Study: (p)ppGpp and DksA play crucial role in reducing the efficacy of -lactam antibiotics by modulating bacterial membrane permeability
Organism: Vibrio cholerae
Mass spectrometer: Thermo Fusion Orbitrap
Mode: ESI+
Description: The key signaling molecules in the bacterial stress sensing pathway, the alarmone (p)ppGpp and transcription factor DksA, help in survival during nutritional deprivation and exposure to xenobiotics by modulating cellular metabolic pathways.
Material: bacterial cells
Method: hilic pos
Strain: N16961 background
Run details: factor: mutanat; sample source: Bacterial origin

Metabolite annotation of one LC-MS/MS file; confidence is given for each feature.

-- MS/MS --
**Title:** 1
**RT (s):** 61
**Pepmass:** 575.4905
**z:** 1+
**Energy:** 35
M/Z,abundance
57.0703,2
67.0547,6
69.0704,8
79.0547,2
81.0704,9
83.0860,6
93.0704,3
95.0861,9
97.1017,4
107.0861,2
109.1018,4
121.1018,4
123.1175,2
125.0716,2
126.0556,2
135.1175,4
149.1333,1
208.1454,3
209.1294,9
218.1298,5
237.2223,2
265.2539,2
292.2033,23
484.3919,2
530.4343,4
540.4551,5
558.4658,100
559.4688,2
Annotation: Best ion formula, uncertain: C34H63N4O3+.
Peaks: 558.4658: C34H60N3O3+ loss of NH3 | 540.4551: C34H58N3O2+ loss of H2O + NH3 | 292.2033: C16H26N3O2+ | 218.1298: C12H16N3O+ | 209.1294: C11H17N2O2+ | 121.1018: C9H13+ | 109.1018: C8H13+ | 97.1017: C7H13+ | 95.0861: C7H11+ | 83.0860: C6H11+ | 81.0704: C6H9+ | 69.0704: C5H9+ | 67.0547: C5H7+

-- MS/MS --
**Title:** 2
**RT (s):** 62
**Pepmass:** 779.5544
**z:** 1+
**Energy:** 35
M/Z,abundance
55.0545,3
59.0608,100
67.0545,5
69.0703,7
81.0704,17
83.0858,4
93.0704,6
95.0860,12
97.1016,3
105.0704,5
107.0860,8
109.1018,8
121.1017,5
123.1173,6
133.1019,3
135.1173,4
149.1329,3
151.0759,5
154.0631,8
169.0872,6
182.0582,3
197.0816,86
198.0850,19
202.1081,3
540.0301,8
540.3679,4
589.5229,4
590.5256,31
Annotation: Composition C40H80N2O10P+; not identified further. Another ion of the same compound would help confirm this.
Peaks: 197.0816: C10H13O4+ | 169.0872: C9H13O3+ | 154.0631: C4H13NO3P+ | 151.0759: C9H11O2+ | 123.1173: C9H15+ | 121.1017: C9H13+ | 109.1018: C8H13+ | 107.0860: C8H11+ | 105.0704: C8H9+ | 95.0860: C7H11+ | 93.0704: C7H9+ | 83.0858: C6H11+ | 81.0704: C6H9+ | 69.0703: C5H9+ | 67.0545: C5H7+ | 59.0608: C2H7N2+

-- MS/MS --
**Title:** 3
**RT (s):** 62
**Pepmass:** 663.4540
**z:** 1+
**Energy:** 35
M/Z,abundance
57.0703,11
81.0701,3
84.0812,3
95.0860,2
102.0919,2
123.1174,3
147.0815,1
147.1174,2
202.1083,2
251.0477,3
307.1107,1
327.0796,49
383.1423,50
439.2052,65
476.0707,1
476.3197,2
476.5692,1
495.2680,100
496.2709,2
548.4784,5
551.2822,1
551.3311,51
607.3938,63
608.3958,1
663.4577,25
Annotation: Composition C42H64O4P+; not identified further.
Peaks: 663.4577: C42H64O4P+ precursor | 607.3938: C38H56O4P+ loss of C4H8 | 551.3311: C34H48O4P+ loss of C8H16 | 495.2680: C30H40O4P+ loss of C12H24 | 439.2052: C26H32O4P+ | 383.1423: C22H24O4P+ | 327.0796: C18H16O4P+ | 57.0703: C4H9+

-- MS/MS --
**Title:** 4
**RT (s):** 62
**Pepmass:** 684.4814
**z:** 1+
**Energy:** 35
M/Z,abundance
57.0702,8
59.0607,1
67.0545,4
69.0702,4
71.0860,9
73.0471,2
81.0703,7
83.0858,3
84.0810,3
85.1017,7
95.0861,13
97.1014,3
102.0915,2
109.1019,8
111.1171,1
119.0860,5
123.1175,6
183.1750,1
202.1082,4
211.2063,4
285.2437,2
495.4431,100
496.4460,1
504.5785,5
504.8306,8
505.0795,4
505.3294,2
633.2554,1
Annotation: Lipid: PG 28:0 (C34H67O10P, [M+NH4]+). Only the total of carbons and double bonds is known.
Peaks: 495.4431: C31H59O4+ loss of C3H12NO6P | 211.2063: C14H27O+ | 123.1175: C9H15+ | 119.0860: C9H11+ | 109.1019: C8H13+ | 95.0861: C7H11+ | 85.1017: C6H13+ | 81.0703: C6H9+ | 71.0860: C5H11+ | 57.0702: C4H9+

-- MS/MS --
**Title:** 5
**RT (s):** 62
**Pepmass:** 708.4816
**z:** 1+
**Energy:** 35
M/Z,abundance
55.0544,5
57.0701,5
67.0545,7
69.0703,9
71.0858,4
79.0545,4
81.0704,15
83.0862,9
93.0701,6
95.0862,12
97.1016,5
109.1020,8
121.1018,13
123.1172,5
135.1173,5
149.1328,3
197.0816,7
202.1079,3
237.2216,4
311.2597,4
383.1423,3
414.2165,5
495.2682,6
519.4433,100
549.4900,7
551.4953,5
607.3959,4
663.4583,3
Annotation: [M+NH4]+ of PG 30:2, C36H67O10P (rule-based lipid annotation).
Peaks: 549.4900: C35H65O4+ loss of CH6NO6P | 519.4433: C33H59O4+ loss of C3H12NO6P | 197.0816: C10H13O4+ | 135.1173: C10H15+ | 123.1172: C9H15+ | 121.1018: C9H13+ | 109.1020: C8H13+ | 97.1016: C7H13+ | 95.0862: C7H11+ | 93.0701: C7H9+ | 83.0862: C6H11+ | 81.0704: C6H9+ | 79.0545: C6H7+ | 69.0703: C5H9+ | 67.0545: C5H7+ | 57.0701: C4H9+ | 55.0544: C4H7+

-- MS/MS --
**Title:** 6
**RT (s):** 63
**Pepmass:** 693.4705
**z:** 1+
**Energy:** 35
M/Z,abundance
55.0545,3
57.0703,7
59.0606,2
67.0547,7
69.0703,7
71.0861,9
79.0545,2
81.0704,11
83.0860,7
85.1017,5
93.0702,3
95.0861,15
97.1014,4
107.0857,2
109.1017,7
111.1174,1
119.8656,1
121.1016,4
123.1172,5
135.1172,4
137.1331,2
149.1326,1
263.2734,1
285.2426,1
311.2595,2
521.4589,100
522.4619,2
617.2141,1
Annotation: Ion C36H70O10P+, likely [M+H]+ of C36H69O10P; structure open. Likely class: Glycerophospholipids.
Peaks: 521.4589: C33H61O4+ loss of C3H9O6P | 123.1172: C9H15+ | 121.1016: C9H13+ | 109.1017: C8H13+ | 97.1014: C7H13+ | 95.0861: C7H11+ | 85.1017: C6H13+ | 83.0860: C6H11+ | 81.0704: C6H9+ | 71.0861: C5H11+ | 69.0703: C5H9+ | 67.0547: C5H7+ | 57.0703: C4H9+

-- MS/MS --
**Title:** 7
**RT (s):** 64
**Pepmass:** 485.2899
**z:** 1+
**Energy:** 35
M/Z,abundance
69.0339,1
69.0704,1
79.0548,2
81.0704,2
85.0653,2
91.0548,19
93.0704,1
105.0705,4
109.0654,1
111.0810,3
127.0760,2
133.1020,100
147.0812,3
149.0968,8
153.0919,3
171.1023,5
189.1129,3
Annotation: Level 3: C29H40O6 | [M+H]+ | CCCc1ccc(C2OC(C(O)CO)C3OC(c4ccc(CCC)cc4)OC(CCC)C3O2)cc1 or isomer. Compound class: Benzenoids / Benzene and substituted derivatives.
Peaks: 153.0919: C9H13O2+ | 149.0968: C10H13O+ | 147.0812: C10H11O+ | 133.1020: C10H13+ | 111.0810: C7H11O+ | 105.0705: C8H9+ | 91.0548: C7H7+

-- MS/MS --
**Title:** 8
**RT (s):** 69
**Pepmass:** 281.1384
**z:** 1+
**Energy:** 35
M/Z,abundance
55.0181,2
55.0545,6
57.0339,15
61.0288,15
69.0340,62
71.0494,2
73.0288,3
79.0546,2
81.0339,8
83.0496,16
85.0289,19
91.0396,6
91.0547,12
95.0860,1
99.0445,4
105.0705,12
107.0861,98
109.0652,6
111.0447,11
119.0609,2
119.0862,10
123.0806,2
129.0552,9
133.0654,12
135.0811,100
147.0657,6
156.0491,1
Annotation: Composition C15H21O5+; not identified further.
Candidates for C15H22O6 [M+H-H2O]+, with the chance of each: Cc1ccc(C2OC(CO)C(O)C(C(O)CO)O2)cc1C 27% | Cc1ccc(C2OCC(O)C(C(O)C(O)CO)O2)cc1C 9% | Cc1ccc(C2OCC(O)C(C(O)C(O)CO)O2)c(C)c1 7% | not listed 57%
Peaks: 147.0657: C6H11O4+ loss of C9H10O | 135.0811: C9H11O+ loss of C6H10O4 | 133.0654: C9H9O+ loss of C6H12O4 | 129.0552: C6H9O3+ loss of C9H12O2 | 119.0862: C9H11+ loss of C6H10O5 | 111.0447: C6H7O2+ loss of C9H14O3 | 109.0652: C7H9O+ loss of C8H12O4 | 107.0861: C8H11+ loss of C7H10O5 | 105.0705: C8H9+ loss of C7H12O5 | 99.0445: C5H7O2+ loss of C10H14O3 | 91.0547: C7H7+ loss of C8H14O5 | 91.0396: C3H7O3+ loss of C12H14O2 | 85.0289: C4H5O2+ loss of C11H16O3 | 83.0496: C5H7O+ loss of C10H14O4 | 81.0339: C5H5O+ | 69.0340: C4H5O+ | 61.0288: C2H5O2+ | 57.0339: C3H5O+ | 55.0545: C4H7+

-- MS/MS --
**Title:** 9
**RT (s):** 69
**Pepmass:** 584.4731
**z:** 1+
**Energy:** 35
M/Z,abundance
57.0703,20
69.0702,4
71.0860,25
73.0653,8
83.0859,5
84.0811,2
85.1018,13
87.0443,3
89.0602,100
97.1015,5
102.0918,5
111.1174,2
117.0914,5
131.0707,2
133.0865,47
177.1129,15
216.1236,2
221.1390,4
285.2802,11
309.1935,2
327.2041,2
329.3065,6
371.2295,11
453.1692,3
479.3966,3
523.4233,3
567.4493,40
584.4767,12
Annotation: Composition C30H66NO9+; not identified further. Likely class: Organooxygen compounds.
Peaks: 584.4767: C30H66NO9+ precursor | 567.4493: C30H63O9+ loss of NH3 | 371.2295: C16H35O9+ | 285.2802: C18H37O2+ | 221.1390: C10H21O5+ | 177.1129: C8H17O4+ | 133.0865: C6H13O3+ | 117.0914: C6H13O2+ | 97.1015: C7H13+ | 89.0602: C4H9O2+ | 85.1018: C6H13+ | 83.0859: C6H11+ | 73.0653: C4H9O+ | 71.0860: C5H11+ | 69.0702: C5H9+ | 57.0703: C4H9+

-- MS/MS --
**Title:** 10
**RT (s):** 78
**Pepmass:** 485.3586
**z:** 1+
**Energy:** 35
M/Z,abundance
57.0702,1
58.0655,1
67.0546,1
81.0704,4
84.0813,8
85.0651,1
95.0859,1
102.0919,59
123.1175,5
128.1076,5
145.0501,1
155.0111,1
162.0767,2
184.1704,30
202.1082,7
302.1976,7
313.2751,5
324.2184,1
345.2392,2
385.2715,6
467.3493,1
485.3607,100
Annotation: Composition C26H49N2O6+; not identified further.
Peaks: 485.3607: C26H49N2O6+ precursor | 385.2715: C20H37N2O5+ loss of C6H12O | 313.2751: C19H37O3+ loss of C7H12N2O3 | 302.1976: C15H28NO5+ loss of C11H21NO | 202.1082: C9H16NO4+ | 184.1704: C11H22NO+ | 128.1076: C7H14NO+ | 123.1175: C9H15+ | 102.0919: C5H12NO+ | 84.0813: C5H10N+ | 81.0704: C6H9+

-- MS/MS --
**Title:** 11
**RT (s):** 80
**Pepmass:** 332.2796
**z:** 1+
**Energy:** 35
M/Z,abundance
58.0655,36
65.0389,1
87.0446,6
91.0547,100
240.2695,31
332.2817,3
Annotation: Composition C18H38NO4+; not identified further. Likely class: Fatty Acyls.
Peaks: 332.2817: C18H38NO4+ precursor | 240.2695: C16H34N+ loss of C2H4O4 | 91.0547: C7H7+ | 87.0446: C4H7O2+

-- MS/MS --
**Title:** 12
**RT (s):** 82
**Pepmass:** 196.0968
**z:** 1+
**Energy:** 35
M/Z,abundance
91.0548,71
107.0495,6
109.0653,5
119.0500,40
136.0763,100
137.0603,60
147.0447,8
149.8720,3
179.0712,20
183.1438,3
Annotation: Level 2: Tyrosine methyl ester | C10H13NO3 | [M+H]+ | c1(CC(N)C(=O)OC)ccc(O)cc1. (Organic acids and derivatives / Carboxylic acids and derivatives).
Peaks: 179.0712: C10H11O3+ loss of NH3 | 147.0447: C9H7O2+ loss of CH7NO | 137.0603: C8H9O2+ loss of C2H5NO | 136.0763: C8H10NO+ tyrosine immonium | 119.0500: C8H7O+ loss of C2H7NO2 | 109.0653: C7H9O+ loss of C3H5NO2 | 107.0495: C7H7O+ hydroxybenzyl | 91.0548: C7H7+ benzyl/tropylium

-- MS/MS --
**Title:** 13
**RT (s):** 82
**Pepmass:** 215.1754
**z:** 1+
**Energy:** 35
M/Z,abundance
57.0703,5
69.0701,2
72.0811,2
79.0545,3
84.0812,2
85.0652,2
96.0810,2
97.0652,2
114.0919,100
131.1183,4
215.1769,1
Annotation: Ion C11H23N2O2+, likely [M+H]+ of C11H22N2O2; structure open. Likely class: Fatty Acyls.
Candidates for C11H22N2O2 [M+H]+, with the chance of each: 6-(pentanoylamino)hexanamide, CCCCC(=O)NCCCCCC(N)=O 43% | not listed 57%
Peaks: 215.1769: C11H23N2O2+ precursor | 131.1183: C6H15N2O+ loss of C5H8O | 114.0919: C6H12NO+ loss of C5H11NO | 57.0703: C4H9+ loss of C7H14N2O2

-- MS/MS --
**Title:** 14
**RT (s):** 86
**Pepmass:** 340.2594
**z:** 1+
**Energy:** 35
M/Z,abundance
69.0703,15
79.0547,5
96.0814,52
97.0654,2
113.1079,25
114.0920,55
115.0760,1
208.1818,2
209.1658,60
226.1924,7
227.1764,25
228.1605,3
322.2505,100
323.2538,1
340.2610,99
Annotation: Composition C18H34N3O3+; not identified further.
Peaks: 340.2610: C18H34N3O3+ precursor | 322.2505: C18H32N3O2+ loss of H2O | 227.1764: C12H23N2O2+ loss of C6H11NO | 226.1924: C12H24N3O+ loss of C6H10O2 | 209.1658: C12H21N2O+ loss of C6H13NO2 | 114.0920: C6H12NO+ | 113.1079: C6H13N2+ | 96.0814: C6H10N+ | 79.0547: C6H7+ | 69.0703: C5H9+

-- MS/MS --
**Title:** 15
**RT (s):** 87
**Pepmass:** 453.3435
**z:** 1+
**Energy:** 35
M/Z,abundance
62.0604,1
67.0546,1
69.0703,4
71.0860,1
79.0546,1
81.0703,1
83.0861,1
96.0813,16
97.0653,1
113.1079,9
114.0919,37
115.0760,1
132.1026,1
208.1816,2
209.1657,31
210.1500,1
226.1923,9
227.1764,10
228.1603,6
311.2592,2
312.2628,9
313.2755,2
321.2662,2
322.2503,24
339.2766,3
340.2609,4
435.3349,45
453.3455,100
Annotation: Composition C24H45N4O4+; not identified further.
Peaks: 453.3455: C24H45N4O4+ precursor | 435.3349: C24H43N4O3+ loss of H2O | 340.2609: C18H34N3O3+ loss of C6H11NO | 339.2766: C18H35N4O2+ loss of C6H10O2 | 322.2503: C18H32N3O2+ loss of C6H13NO2 | 313.2755: C19H37O3+ loss of C5H8N4O | 311.2592: C19H35O3+ loss of C5H10N4O | 228.1603: C12H22NO3+ | 227.1764: C12H23N2O2+ | 226.1923: C12H24N3O+ | 209.1657: C12H21N2O+ | 208.1816: C12H22N3+ | 114.0919: C6H12NO+ | 113.1079: C6H13N2+ | 96.0813: C6H10N+ | 69.0703: C5H9+

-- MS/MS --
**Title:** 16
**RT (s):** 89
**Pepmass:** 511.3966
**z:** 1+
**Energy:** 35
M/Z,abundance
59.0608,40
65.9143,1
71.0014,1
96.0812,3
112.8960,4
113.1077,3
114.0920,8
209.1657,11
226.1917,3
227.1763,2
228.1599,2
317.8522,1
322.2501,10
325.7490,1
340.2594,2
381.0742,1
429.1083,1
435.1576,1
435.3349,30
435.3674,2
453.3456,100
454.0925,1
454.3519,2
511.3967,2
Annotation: Composition C26H51N6O4+; not identified further. Another ion of the same compound would help confirm this.
Peaks: 511.3967: C26H51N6O4+ precursor | 453.3456: C24H45N4O4+ loss of C2H6N2 | 435.3349: C24H43N4O3+ loss of C2H8N2O | 322.2501: C18H32N3O2+ loss of C8H19N3O2 | 209.1657: C12H21N2O+ | 114.0920: C6H12NO+ | 59.0608: C2H7N2+

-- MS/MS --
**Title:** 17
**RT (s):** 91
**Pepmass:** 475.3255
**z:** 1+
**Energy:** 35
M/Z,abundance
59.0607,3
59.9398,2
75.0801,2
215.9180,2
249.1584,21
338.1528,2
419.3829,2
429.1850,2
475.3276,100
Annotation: Composition C24H44N4NaO4+; not identified further. Another ion of the same compound would help confirm this.
Peaks: 475.3276: C24H44N4NaO4+ precursor | 249.1584: C12H22N2NaO2+ | 75.0801: C4H11O+ | 59.0607: C2H7N2+

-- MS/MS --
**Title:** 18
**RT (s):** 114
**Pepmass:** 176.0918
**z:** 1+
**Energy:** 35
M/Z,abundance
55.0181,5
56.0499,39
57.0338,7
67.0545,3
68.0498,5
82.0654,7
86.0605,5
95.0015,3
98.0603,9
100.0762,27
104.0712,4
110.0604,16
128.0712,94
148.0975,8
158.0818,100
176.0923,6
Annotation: Ion C7H14NO4+, likely [M+H]+ of C7H13NO4; structure open.
Peaks: 176.0923: C7H14NO4+ precursor | 158.0818: C7H12NO3+ loss of H2O | 148.0975: C6H14NO3+ loss of CO | 128.0712: C6H10NO2+ loss of CH4O2 | 110.0604: C6H8NO+ loss of CH6O3 | 100.0762: C5H10NO+ loss of C2H4O3 | 98.0603: C5H8NO+ loss of C2H6O3 | 86.0605: C4H8NO+ loss of C3H6O3 | 82.0654: C5H8N+ loss of C2H6O4 | 68.0498: C4H6N+ loss of C3H8O4 | 57.0338: C3H5O+ loss of C4H9NO3 | 56.0499: C3H6N+ loss of C4H8O4 | 55.0181: C3H3O+ loss of C4H11NO3

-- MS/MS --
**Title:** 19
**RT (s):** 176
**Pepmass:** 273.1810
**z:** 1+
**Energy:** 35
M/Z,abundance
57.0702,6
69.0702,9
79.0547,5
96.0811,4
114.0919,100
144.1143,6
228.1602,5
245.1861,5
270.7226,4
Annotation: Ion C13H25N2O4+, likely [M+H]+ of C13H24N2O4; structure open.
Candidates for C13H24N2O4 [M+H]+, with the chance of each: 6-(6-formamidohexanoylamino)hexanoic acid, O=CNCCCCCC(=O)NCCCCCC(=O)O (in silico) 10% | not listed 90%
Peaks: 245.1861: C12H25N2O3+ loss of CO | 228.1602: C12H22NO3+ loss of CH3NO | 114.0919: C6H12NO+ loss of C7H13NO3 | 79.0547: C6H7+ loss of C7H18N2O4 | 69.0702: C5H9+ | 57.0702: C4H9+

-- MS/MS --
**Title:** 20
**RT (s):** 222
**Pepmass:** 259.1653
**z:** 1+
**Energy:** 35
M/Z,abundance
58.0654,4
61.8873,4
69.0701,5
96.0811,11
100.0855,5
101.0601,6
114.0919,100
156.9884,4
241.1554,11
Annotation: Ion C12H23N2O4+, likely [M+H]+ of C12H22N2O4; structure open.
Candidates for C12H22N2O4 [M+H]+, with the chance of each: NC(=O)CCCCCNC(=O)CCCCC(=O)O (in silico) 15% | not listed 85%
Peaks: 241.1554: C12H21N2O3+ loss of H2O | 114.0919: C6H12NO+ loss of C6H11NO3 | 101.0601: C5H9O2+ loss of C7H14N2O2 | 96.0811: C6H10N+ loss of C6H13NO4 | 69.0701: C5H9+ loss of C7H14N2O4 | 58.0654: C3H8N+

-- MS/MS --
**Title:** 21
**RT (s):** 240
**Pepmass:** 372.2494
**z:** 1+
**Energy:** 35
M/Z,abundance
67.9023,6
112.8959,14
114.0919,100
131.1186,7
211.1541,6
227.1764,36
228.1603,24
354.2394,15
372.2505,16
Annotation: Best ion formula, uncertain: C18H34N3O5+.
Peaks: 372.2505: C18H34N3O5+ precursor | 354.2394: C18H32N3O4+ loss of H2O | 228.1603: C12H22NO3+ loss of C6H12N2O2 | 227.1764: C12H23N2O2+ loss of C6H11NO3 | 131.1186: C6H15N2O+ | 114.0919: C6H12NO+

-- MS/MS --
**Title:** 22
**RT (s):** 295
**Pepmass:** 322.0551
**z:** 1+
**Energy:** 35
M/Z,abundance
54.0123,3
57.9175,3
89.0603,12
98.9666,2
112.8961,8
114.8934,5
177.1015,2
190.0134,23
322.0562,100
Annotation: Ion C10H13KN5O5+, likely [M+K]+ of C10H13N5O5; structure open. Likely class: Purine nucleosides. Another ion of the same compound would help confirm this.
Peaks: 322.0562: C10H13KN5O5+ precursor | 190.0134: C5H5KN5O+ loss of C5H8O4 | 177.1015: C8H11N5+• | 89.0603: C4H9O2+
